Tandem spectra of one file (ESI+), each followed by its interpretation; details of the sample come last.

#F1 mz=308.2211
strong (>30%): 62.0605 [C2H8NO+]
medium (5-30%): 308.2211 [C18H30NO3+ precursor] 304.0405 290.2107 [C18H28NO2+ (loss of H2O)] 247.1692 [C16H23O2+ (loss of C2H7NO)] 225.0413 211.1470 [C16H19+ (loss of C2H11NO3)] 187.1478 [C14H19+] 179.1407 171.1167 147.1165 [C11H15+] 145.1008 [C11H13+] 135.0808 [C9H11O+] 131.0852 [C10H11+] 121.1008 [C9H13+] 119.0854 [C9H11+] 105.0697 [C8H9+] 93.0698 [C7H9+] 79.0545 [C6H7+]
weak (<5%): 229.1583 [C16H21O+ (loss of C2H9NO2)] 189.1270 [C13H17O+] 179.1490 179.1175 155.0640 149.0961 [C10H13O+] 124.0206 94.0780 81.0701 [C6H9+]
Interpretation: Composition C18H30NO3+; not identified further. Confidence 1.00. Elutes at 689 s.

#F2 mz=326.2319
strong (>30%): 308.2214 [C18H30NO3+ (loss of H2O)] 290.2106 [C18H28NO2+ (loss of 2 H2O)] 62.0605 [C2H8NO+]
medium (5-30%): 326.2305 [C18H32NO4+ precursor] 179.1438 179.1354 179.1201 169.2144 155.0789 149.0960 [C10H13O+] 145.1009 [C11H13+] 121.1010 [C9H13+] 117.0521 111.0800 [C7H11O+] 94.0506 [C2H8NO3+] 94.0453 94.0289 [C5H4NO+] 85.8634
weak (<5%): 234.9066 149.9974 108.1213 75.9887 56.0849
Interpretation: Composition C18H32NO4+; not identified further. Confidence 0.99. Elutes at 699 s.

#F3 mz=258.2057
strong (>30%): 197.1532 [C12H21O2+ (loss of C2H7NO)] 169.1583 [C11H21O+ (loss of C3H7NO2)] 62.0605 [C2H8NO+]
medium (5-30%): 258.2058 [C14H28NO3+ precursor] 240.1951 [C14H26NO2+ (loss of H2O)] 179.1429 [C12H19O+ (loss of C2H9NO2)] 161.1322 [C12H17+ (loss of C2H11NO3)] 95.0856 [C7H11+] 81.0702 [C6H9+] 71.0495 [C4H7O+]
weak (<5%): 137.1323 133.1011 127.1113 119.0853 109.1008 105.0697 84.0810 69.0702 57.0704 [C4H9+]
Interpretation: Ion C14H28NO3+, likely [M+H]+ of C14H27NO3; structure open. Confidence 0.99. Elutes at 696 s.

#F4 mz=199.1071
strong (>30%): 153.1019 [C8H13N2O+ (loss of CH2O2)] 125.1071 [C7H13N2+ (loss of C2H2O3)] 68.0498 [C4H6N+] 58.0656 [C3H8N+]
medium (5-30%): 199.1072 [C9H15N2O3+ precursor] 179.1478 104.0704 [C4H10NO2+ (loss of C5H5NO)] 70.0655 [C4H8N+]
weak (<5%): 179.1392 179.1141 169.2175 155.0694 135.0812 114.0546 [C5H8NO2+ (loss of C4H7NO)] 75.9842 68.9191
Interpretation: Ion C9H15N2O3+, likely [M+H]+ of C9H14N2O3; structure open. Class: Carboxylic acids and derivatives. Confidence 0.95. Elutes at 685 s.
Candidates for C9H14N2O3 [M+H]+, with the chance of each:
  2-[[2-(prop-2-ynylamino)acetyl]amino]butanoic acid, C#CCNCC(=O)NC(CC)C(=O)O, p=16%
  CCC(NC(=O)C1CC=CN1)C(=O)O (in silico), p=5%
  something else, p=79%

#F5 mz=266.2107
strong (>30%): 266.2108 [C16H28NO2+ precursor] 205.1582 [C14H21O+ (loss of C2H7NO)] 62.0605 [C2H8NO+]
medium (5-30%): 187.1477 [C14H19+ (loss of C2H9NO2)] 177.1633 [C13H21+ (loss of C3H7NO2)] 163.1477 [C12H19+] 161.1321 [C12H17+] 149.0958 [C10H13O+] 145.1010 [C11H13+] 137.0958 [C9H13O+] 135.0801 [C9H11O+] 131.0853 [C10H11+] 128.0701 [C6H10NO2+] 121.1009 [C9H13+] 107.0852 [C8H11+] 93.0698 [C7H9+]
weak (<5%): 248.2000 133.1012 130.0860 116.0704 99.0439 98.0600 95.0856 [C7H11+] 83.0493 81.0701 [C6H9+] 79.0545 67.0546 60.0449
Interpretation: Fragments are those of a N-acylethanolamine. Mass fits NAE 14:3, C16H27NO2, as [M+H]+. The chain is known only by its carbons and double bonds. Elutes at 676 s.

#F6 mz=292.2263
strong (>30%): 292.2263 [C18H30NO2+ precursor] 231.1737 [C16H23O+ (loss of C2H7NO)] 189.1633 [C14H21+] 62.0605 [C2H8NO+]
medium (5-30%): 213.1630 [C16H21+ (loss of C2H9NO2)] 203.1790 [C15H23+ (loss of C3H7NO2)] 171.1162 157.1008 [C12H13+] 147.1166 [C11H15+] 147.0802 [C10H11O+] 135.1163 [C10H15+] 133.1010 [C10H13+] 121.1010 [C9H13+] 119.0852 [C9H11+] 105.0697 [C8H9+] 95.0855 [C7H11+] 93.0698 [C7H9+] 81.0700 [C6H9+] 67.0546 [C5H7+]
weak (<5%): 274.2161 [C18H28NO+ (loss of H2O)] 145.1008 135.0801 [C9H11O+] 131.0852 130.0856 [C6H12NO2+] 128.0700 109.1008 [C8H13+] 107.0853 [C8H11+] 79.0543 [C6H7+]
Interpretation: Fragments are those of a N-acylethanolamine. Mass fits NAE 16:4, C18H29NO2, as [M+H]+. Elutes at 692 s.

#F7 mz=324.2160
strong (>30%): 324.2157 [C18H30NO4+ precursor] 306.2054 [C18H28NO3+ (loss of H2O)] 62.0605 [C2H8NO+]
medium (5-30%): 288.1948 [C18H26NO2+ (loss of 2 H2O)] 245.1531 [C16H21O2+ (loss of C2H9NO2)] 227.1420 [C16H19O+ (loss of C2H11NO3)] 209.1315 [C16H17+] 199.1475 [C15H19+] 185.1321 179.1502 179.1416 179.1281 [C8H19O4+] 169.2115 161.0956 [C11H13O+] 149.0957 [C10H13O+] 147.0800 [C10H11O+] 143.0853 [C11H11+] 135.0798 [C9H11O+] 133.1006 [C10H13+] 119.0852 [C9H11+] 105.0694 [C8H9+] 98.0599 [C5H8NO+] 93.0697 [C7H9+] 91.0542 [C7H7+] 81.0700 [C6H9+]
weak (<5%): 304.0398 251.9120 181.1001
Interpretation: Composition C18H30NO4+; not identified further. Confidence 0.99. Elutes at 678 s.

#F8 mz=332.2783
strong (>30%): 296.2577 [C18H34NO2+ (loss of 2 H2O)] 62.0605 [C2H8NO+]
medium (5-30%): 314.2682 [C18H36NO3+ (loss of H2O)]
weak (<5%): 332.2788 [C18H38NO4+ precursor] 297.2413 [C18H33O3+ (loss of H2O + NH3)] 97.1011 95.0855 81.0701 69.0702 57.0704
Interpretation: Ion C18H38NO4+, likely [M+H]+ of C18H37NO4; structure open. Class: Organonitrogen compounds. Confidence 0.99. Elutes at 694 s.
Candidates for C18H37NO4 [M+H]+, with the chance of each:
  O=C(CCCCCCCCC(O)CCCCCCO)NCCO (in silico), p=6%
  CCCCCCC(O)C(O)CCCCCCCC(=O)NCCO (in silico), p=5%
  something else, p=89%

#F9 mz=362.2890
strong (>30%): 362.2891 [C19H40NO5+ precursor] 326.2681 [C19H36NO3+ (loss of 2 H2O)] 308.2575 [C19H34NO2+ (loss of 3 H2O)] 62.0605 [C2H8NO+]
medium (5-30%): 344.2785 [C19H38NO4+ (loss of H2O)] 88.0394 [C3H6NO2+] 57.0704 [C4H9+]
weak (<5%): 247.2053 219.2102 214.1429 205.1947 149.0958 141.1271 127.1115 [C8H15O+] 121.1010 [C9H13+] 109.1010 107.0853 97.1012 95.0854 [C7H11+] 86.0602 83.0857 81.0700 [C6H9+] 71.0859 69.0702 67.0546 [C5H7+]
Interpretation: Ion C19H40NO5+, likely [M+H]+ of C19H39NO5; structure open. Confidence 0.99. Elutes at 678 s.
Candidates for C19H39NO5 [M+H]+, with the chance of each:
  CCCCCCCC(O)C(O)CCCCCC(O)CC(=O)NCCO (in silico), p=9%
  O=C(CCCCCCCC(O)C(O)CCCCCCCO)NCCO (in silico), p=4%
  something else, p=87%

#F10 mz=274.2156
strong (>30%): 274.2157 [C18H28NO+ precursor]
medium (5-30%): 119.0853 [C9H11+] 107.0853 [C8H11+] 105.0697 [C8H9+] 98.0600 [C5H8NO+] 95.0855 [C7H11+] 93.0699 [C7H9+] 91.0543 [C7H7+] 81.0701 [C6H9+] 79.0545 [C6H7+] 67.0546 [C5H7+]
weak (<5%): 223.0918 189.1631 [C14H21+ (loss of C4H7NO)] 166.1223 [C10H16NO+] 152.1068 [C9H14NO+] 147.1165 [C11H15+] 138.0909 [C8H12NO+] 133.1009 [C10H13+] 125.0834 124.0755 [C7H10NO+] 121.1009 [C9H13+] 112.0754 [C6H10NO+] 110.0961 [C7H12N+] 109.1009 [C8H13+] 86.0602 [C4H8NO+] 85.0523 69.0702 [C5H9+] 55.0547 [C4H7+]
Interpretation: Composition C18H28NO+; not identified further. Confidence 0.91. Elutes at 703 s.

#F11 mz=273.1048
strong (>30%): 156.0475 [C7H10NOS+]
medium (5-30%): 273.1048 [C15H17N2OS+ precursor] 128.0526 [C6H10NS+] 84.0809 [C5H10N+]
Interpretation: Composition C15H17N2OS+; not identified further. Confidence 0.97. Elutes at 697 s.

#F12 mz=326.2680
strong (>30%): 62.0605 [C2H8NO+]
medium (5-30%): 326.2676 [C19H36NO3+ precursor] 308.2583 [C19H34NO2+ (loss of H2O)] 304.0443 247.2055 [C17H27O+ (loss of C2H9NO2)] 205.1947 [C15H25+] 179.1591 179.1489 179.1246 179.1096 121.1006 [C9H13+] 109.1010 [C8H13+] 95.0854 [C7H11+] 88.0393 [C3H6NO2+] 81.0699 [C6H9+] 69.0703 [C5H9+] 67.0546 [C5H7+]
weak (<5%): 229.1945 179.0879 169.2154 158.0800 135.0842 124.0853 107.9164 96.1174 86.0603 75.9841 71.9101
Interpretation: Composition C19H36NO3+; not identified further. May be an in-source fragment. Confidence 1.00. Elutes at 676 s.

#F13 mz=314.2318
strong (>30%): 296.2215 [C17H30NO3+ (loss of H2O)] 278.2108 [C17H28NO2+ (loss of 2 H2O)] 62.0605 [C2H8NO+]
medium (5-30%): 314.2326 [C17H32NO4+ precursor] 179.1531 179.1441 179.1356 179.1077 110.8635 85.0286 [C4H5O2+]
weak (<5%): 215.1311 179.1124 143.1439 109.0151 108.9686 79.9294 66.9788 66.0827 66.0329
Interpretation: Composition C17H32NO4+; not identified further. Confidence 0.96. Elutes at 690 s.

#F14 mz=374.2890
strong (>30%): 374.2891 [C20H40NO5+ precursor] 338.2681 [C20H36NO3+ (loss of 2 H2O)] 320.2576 [C20H34NO2+ (loss of 3 H2O)] 62.0605 [C2H8NO+]
medium (5-30%): 356.2779 [C20H38NO4+ (loss of H2O)] 304.0505 259.2051 [C18H27O+] 217.1945 179.1449 119.0853 [C9H11+] 95.0856 [C7H11+] 81.0700 [C6H9+] 67.0546 [C5H7+]
weak (<5%): 321.2415 [C20H33O3+ (loss of 2 H2O + NH3)] 251.2007 211.0714 179.1566 169.2147 135.1165 123.9406 123.0804 121.1009 [C9H13+] 105.0696 93.0699 [C7H9+] 88.0391 [C3H6NO2+] 79.0544 75.9866 69.0702 [C5H9+]
Interpretation: Ion C20H40NO5+, likely [M+H]+ of C20H39NO5; structure open. Confidence 0.95. Elutes at 686 s.

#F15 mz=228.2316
strong (>30%): 228.2316 [C14H30NO+ precursor]
medium (5-30%): 175.1479 109.1009 [C8H13+] 97.1011 [C7H13+] 95.0855 [C7H11+] 88.0758 [C4H10NO+] 83.0857 [C6H11+] 81.0702 [C6H9+] 69.0703 [C5H9+] 67.0545 [C5H7+] 55.0548 [C4H7+]
weak (<5%): 193.1584 179.8394 179.1619 179.1534 179.1155 179.1001 169.2147 151.1475 [C11H19+ (loss of C3H11NO)] 140.1846 124.0009 123.9961 119.0856 111.0801 [C7H11O+] 105.0694 94.0731 93.0698 [C7H9+] 57.0704 [C4H9+]
Interpretation: Ion C14H30NO+, likely [M+H]+ of C14H29NO; structure open. Confidence 0.92. Elutes at 706 s.
Candidates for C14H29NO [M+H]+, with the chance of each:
  2-aminotetradec-3-en-1-ol, CCCCCCCCCCC=CC(N)CO, p=26%
  something else, p=74%

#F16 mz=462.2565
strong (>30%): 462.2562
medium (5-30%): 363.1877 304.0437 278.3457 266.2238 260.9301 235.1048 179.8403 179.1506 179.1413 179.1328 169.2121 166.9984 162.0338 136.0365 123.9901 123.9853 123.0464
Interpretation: Not annotated. Elutes at 684 s.

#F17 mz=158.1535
strong (>30%): 158.1536 [C9H20NO+ precursor] 102.0912 [C5H12NO+ (loss of C4H8)]
medium (5-30%): 57.0704 [C4H9+]
weak (<5%): 116.1067
Interpretation: Ion C9H20NO+, likely [M+H]+ of C9H19NO; structure open. Confidence 0.98. Elutes at 703 s.

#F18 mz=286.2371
strong (>30%): 268.2266 [C16H30NO2+ (loss of H2O)] 62.0605 [C2H8NO+]
medium (5-30%): 224.0322 189.1637 [C14H21+ (loss of C2H11NO3)] 179.1423 179.1336 123.1165 [C9H15+]
weak (<5%): 202.0961 179.1057 179.0929 166.0819 147.8932 123.9677 109.1008 95.0854 [C7H11+] 81.0700 [C6H9+] 79.8821 75.9876 67.0547 [C5H7+] 58.0082
Interpretation: Ion C16H32NO3+, likely [M+H]+ of C16H31NO3; structure open. Class: Organonitrogen compounds. Confidence 0.95. Elutes at 699 s.

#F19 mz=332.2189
strong (>30%): 332.2187 [C18H31NNaO3+ precursor] 296.2577 62.0605 [C2H8NO+]
medium (5-30%): 314.2680 297.2419
weak (<5%): 109.1009 95.0855 83.0857 81.0700 69.0703 57.0704 [C4H9+]
Interpretation: Composition C18H31NNaO3+; not identified further. Another ion of the same compound would help confirm this. Confidence 0.97. Elutes at 692 s.

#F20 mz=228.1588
strong (>30%): 130.0860 [C6H12NO2+ (loss of C6H10O)] 99.0804 [C6H11O+] 74.0239 [C2H4NO2+] 71.0858 [C5H11+]
medium (5-30%): 210.1486 [C12H20NO2+ (loss of H2O)] 156.1380 [C9H18NO+ (loss of C3H4O2)] 113.0594 [C6H9O2+] 84.0810 [C5H10N+] 62.0605 [C2H8NO+] 58.0656 [C3H8N+]
weak (<5%): 221.1099 179.8438 179.1600 179.1508 179.1417 179.1269 179.1181 179.1045 179.0913 161.1882 135.0824 123.9637 95.0885 75.9831
Interpretation: Ion C12H22NO3+, likely [M+H]+ of C12H21NO3; structure open. Class: Carboxylic acids and derivatives. Confidence 0.79. Elutes at 682 s.

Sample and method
Run details: method: positive ionization, MS/MS, C18 HPLC-HRMS; run type: pooled QC
Data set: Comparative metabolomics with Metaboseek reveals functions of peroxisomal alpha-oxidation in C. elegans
Tags: metabolomics, C. elegans, alpha-oxidation, beta-oxidation, peroxisome, comparative
